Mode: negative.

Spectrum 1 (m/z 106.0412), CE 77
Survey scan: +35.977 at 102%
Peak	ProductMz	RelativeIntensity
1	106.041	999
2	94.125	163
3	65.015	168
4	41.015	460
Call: Ion C5H4N3-, likely [M-H]- of C5H5N3; structure open. RT 15.1 min.
Peaks:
65.015 C3HN2-
106.041 C5H4N3- (precursor)

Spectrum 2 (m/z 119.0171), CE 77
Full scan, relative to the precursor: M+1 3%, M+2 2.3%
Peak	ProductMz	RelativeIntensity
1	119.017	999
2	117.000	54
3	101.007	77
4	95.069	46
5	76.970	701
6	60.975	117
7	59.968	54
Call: Ion formula probably C4H7O2S-. Likely class: Sulfonyls. RT 15.1 min.
Peaks:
60.975 CHOS-
76.970 CHO2S-
101.007 C4H5OS-
119.017 C4H7O2S- (precursor)

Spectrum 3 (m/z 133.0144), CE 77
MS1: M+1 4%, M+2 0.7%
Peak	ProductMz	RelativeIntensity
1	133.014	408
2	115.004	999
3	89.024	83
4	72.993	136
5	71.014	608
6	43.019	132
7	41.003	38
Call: Neutral formula C4H6O5 ([M-H]-); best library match Malic acid, SMILES C(C(=O)O)C(O)C(=O)O. No standard was run, so an isomer is possible. RT 14.8 min.
Peaks:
41.003 C2HO-
43.019 C2H3O-
71.014 C3H3O2-
72.993 C2HO3-
89.024 C3H5O3-
115.004 C4H3O4-
133.014 C4H5O5- (precursor)

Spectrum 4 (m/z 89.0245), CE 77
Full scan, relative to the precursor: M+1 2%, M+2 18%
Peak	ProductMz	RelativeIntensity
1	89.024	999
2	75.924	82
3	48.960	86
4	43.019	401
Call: Ion formula C3H5O3-; adduct and structure open. RT 15.1 min.
Peaks:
43.019 C2H3O-
89.024 C3H5O3- (precursor)

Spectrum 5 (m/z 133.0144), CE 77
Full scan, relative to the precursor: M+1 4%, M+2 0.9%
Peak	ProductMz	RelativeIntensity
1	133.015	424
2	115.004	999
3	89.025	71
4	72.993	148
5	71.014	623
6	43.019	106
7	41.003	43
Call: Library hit: Malic acid; C4H6O5; [M-H]-; O=C(O)CC(O)C(=O)O. A positional isomer or stereoisomer could give the same spectrum. RT 14.9 min.
Peaks:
41.003 C2HO-
43.019 C2H3O-
71.014 C3H3O2-
72.993 C2HO3-
89.025 C3H5O3-
115.004 C4H3O4-
133.015 C4H5O5- (precursor)

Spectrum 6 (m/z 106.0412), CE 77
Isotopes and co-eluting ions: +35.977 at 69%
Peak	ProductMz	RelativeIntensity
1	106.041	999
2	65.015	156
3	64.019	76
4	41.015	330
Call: Ion formula C5H4N3-; adduct and structure open. RT 14.9 min.
Peaks:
64.019 C4H2N-
65.015 C3HN2-
106.041 C5H4N3- (precursor)

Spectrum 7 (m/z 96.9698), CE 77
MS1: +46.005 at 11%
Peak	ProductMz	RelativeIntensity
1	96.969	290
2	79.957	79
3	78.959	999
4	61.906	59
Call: Ion formula H2O4P-; adduct and structure open. Possibly formed in the source. RT 15.0 min.
Peaks:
78.959 O3P-
96.969 H2O4P- (precursor)

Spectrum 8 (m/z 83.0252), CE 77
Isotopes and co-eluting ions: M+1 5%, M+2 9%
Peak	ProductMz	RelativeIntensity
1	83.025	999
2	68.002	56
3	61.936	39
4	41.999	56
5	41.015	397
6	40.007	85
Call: Ion C3H3N2O-, likely [M-H]- of C3H4N2O; structure open. RT 15.1 min.
Chance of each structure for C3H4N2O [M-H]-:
43% N-cyanoacetamide, CC(=O)NC#N
57% something else
Peaks:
41.999 CNO-
68.002 C2N2O-•
83.025 C3H3N2O- (precursor)

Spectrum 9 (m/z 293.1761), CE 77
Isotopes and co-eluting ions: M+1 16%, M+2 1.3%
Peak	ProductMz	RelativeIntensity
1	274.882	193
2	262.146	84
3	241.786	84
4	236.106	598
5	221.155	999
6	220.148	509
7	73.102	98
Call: The ion is best explained as C17H25O4-. RT 15.0 min.
Peaks:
73.102 C5H13-
220.148 C14H20O2-•
221.155 C14H21O2-
236.106 C13H16O4-•

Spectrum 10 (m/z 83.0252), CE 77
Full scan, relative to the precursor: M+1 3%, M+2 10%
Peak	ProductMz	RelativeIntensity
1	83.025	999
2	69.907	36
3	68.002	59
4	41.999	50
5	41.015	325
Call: Ion C3H3N2O-, likely [M-H]- of C3H4N2O; structure open. RT 14.9 min.
Chance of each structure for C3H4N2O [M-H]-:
37% N-cyanoacetamide, CC(=O)NC#N
63% something else
Peaks:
41.999 CNO-
68.002 C2N2O-•
83.025 C3H3N2O- (precursor)

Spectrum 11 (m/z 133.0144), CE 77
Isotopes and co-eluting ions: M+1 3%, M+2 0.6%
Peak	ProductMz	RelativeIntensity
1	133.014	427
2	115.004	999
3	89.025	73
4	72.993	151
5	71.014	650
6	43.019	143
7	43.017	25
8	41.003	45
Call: Neutral formula C4H6O5 ([M-H]-); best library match Malic acid, SMILES O=C(O)CC(O)C(=O)O. Stereochemistry is not determined. Compound class: Organic acids and derivatives / Hydroxy acids and derivatives. RT 15.1 min.
Peaks:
41.003 C2HO-
43.019 C2H3O-
71.014 C3H3O2-
72.993 C2HO3-
89.025 C3H5O3-
115.004 C4H3O4-
133.014 C4H5O5- (precursor)

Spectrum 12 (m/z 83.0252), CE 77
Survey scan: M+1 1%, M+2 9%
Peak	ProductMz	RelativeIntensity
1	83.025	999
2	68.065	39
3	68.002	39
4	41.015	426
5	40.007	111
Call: Ion C3H3N2O-, likely [M-H]- of C3H4N2O; structure open. RT 15.0 min.
Chance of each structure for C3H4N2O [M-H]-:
43% N-cyanoacetamide, CC(=O)NC#N
57% something else

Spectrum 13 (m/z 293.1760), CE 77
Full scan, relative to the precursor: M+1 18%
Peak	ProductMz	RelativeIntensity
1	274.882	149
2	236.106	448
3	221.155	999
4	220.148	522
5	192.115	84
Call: Formula only (level 4): ion C17H25O4-; adduct uncertain. RT 15.0 min.
Peaks:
220.148 C14H20O2-•
221.155 C14H21O2-
236.106 C13H16O4-•

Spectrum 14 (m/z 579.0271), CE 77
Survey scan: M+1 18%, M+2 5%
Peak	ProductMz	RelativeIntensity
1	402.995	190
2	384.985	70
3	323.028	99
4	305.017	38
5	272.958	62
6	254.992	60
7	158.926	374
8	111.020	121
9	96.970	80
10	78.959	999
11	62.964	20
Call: Neutral formula C15H22N2O18P2 ([M-H]-); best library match Uridine 5'-diphosphoglucuronic acid, SMILES O=C(O)C1OC(OP(=O)(O)OP(=O)(O)OCC2OC(n3ccc(O)nc3=O)C(O)C2O)C(O)C(O)C1O. A positional isomer or stereoisomer could give the same spectrum. RT 14.9 min.
Peaks:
78.959 O3P-
96.970 H2O4P-
111.020 C4H3N2O2-
254.992 C6H8O9P-
272.958 C5H7O9P2-
305.017 C9H10N2O8P-
323.028 C9H12N2O9P-
402.995 C9H13N2O12P2-

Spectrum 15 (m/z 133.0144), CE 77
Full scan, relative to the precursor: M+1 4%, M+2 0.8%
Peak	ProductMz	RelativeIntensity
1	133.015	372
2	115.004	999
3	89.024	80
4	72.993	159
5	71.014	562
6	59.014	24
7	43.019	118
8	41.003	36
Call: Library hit: Malic acid; C4H6O5; [M-H]-; O=C(O)CC(O)C(=O)O. Class: Hydroxy acids and derivatives. RT 15.0 min.
Peaks:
41.003 C2HO-
43.019 C2H3O-
59.014 C2H3O2- acetate or sugar cross-ring ion
71.014 C3H3O2-
72.993 C2HO3-
89.024 C3H5O3-
115.004 C4H3O4-
133.015 C4H5O5- (precursor)

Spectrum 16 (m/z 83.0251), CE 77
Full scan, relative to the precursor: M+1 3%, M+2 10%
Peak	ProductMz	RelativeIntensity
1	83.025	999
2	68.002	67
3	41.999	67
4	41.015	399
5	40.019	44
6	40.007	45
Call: Ion C3H3N2O-, likely [M-H]- of C3H4N2O; structure open. RT 14.8 min.
Chance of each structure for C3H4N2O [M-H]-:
43% N-cyanoacetamide, CC(=O)NC#N
57% something else
Peaks:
40.019 C2H2N-
41.999 CNO-
68.002 C2N2O-•
83.025 C3H3N2O- (precursor)

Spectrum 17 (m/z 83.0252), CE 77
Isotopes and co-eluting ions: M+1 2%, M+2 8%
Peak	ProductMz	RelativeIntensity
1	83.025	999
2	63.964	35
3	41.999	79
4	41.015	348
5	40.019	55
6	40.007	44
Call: Ion C3H3N2O-, likely [M-H]- of C3H4N2O; structure open. RT 15.0 min.
Chance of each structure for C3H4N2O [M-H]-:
31% N-cyanoacetamide, CC(=O)NC#N
69% something else
Peaks:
40.019 C2H2N-
41.999 CNO-
83.025 C3H3N2O- (precursor)

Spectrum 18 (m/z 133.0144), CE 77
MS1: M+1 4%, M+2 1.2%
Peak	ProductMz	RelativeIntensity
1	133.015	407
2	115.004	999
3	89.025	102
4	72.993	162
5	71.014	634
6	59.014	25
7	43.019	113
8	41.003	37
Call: [M-H]-, C4H6O5, O=C(O)CC(O)C(=O)O, Malic acid [level 2]. RT 14.9 min.
Peaks:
41.003 C2HO-
43.019 C2H3O-
59.014 C2H3O2- acetate or sugar cross-ring ion
71.014 C3H3O2-
72.993 C2HO3-
89.025 C3H5O3-
115.004 C4H3O4-
133.015 C4H5O5- (precursor)

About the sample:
MS platform: Thermo Orbitrap Exploris 240
Run type: pooled QC
Sample metadata: material: Bacterial cells
Study: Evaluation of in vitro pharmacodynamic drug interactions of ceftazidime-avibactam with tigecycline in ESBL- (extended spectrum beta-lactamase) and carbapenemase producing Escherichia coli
